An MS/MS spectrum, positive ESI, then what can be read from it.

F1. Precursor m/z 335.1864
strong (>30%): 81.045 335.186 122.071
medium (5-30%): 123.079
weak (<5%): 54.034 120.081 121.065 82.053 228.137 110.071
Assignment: Likely formula C20H22N4O ([M+H]+, ion C20H23N4O+). Collision energy 27.5.
Peak formulas, by exact mass: 54.034: C3H4N+ | 81.045: C4H5N2+ | 120.081: C8H10N+ | 122.071: C6H8N3+ | 123.079: C6H9N3+• | 335.186: C20H23N4O+ (precursor)
Possible structures for C20H22N4O [M+H]+ (probability): Cc1ncc(CNc2cccc(COCc3ccccc3)c2)c(N)n1 (16%) | CC(CCc1ccccc1)N(Cc1cnc[nH]1)C(=O)c1ccncc1 (4%) | 5-[[4-(3-phenylpropoxy)phenyl]methyl]pyrimidine-2,4-diamine, Nc1ncc(Cc2ccc(OCCCc3ccccc3)cc2)c(N)n1 (4%) | not listed (76%)

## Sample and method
Source given for the study: Marchantia polymorpha
Instrument: Q Exactive
Dataset: Reference metabolome of Marchantia polymorpha, several tissues, redundant spectra removed
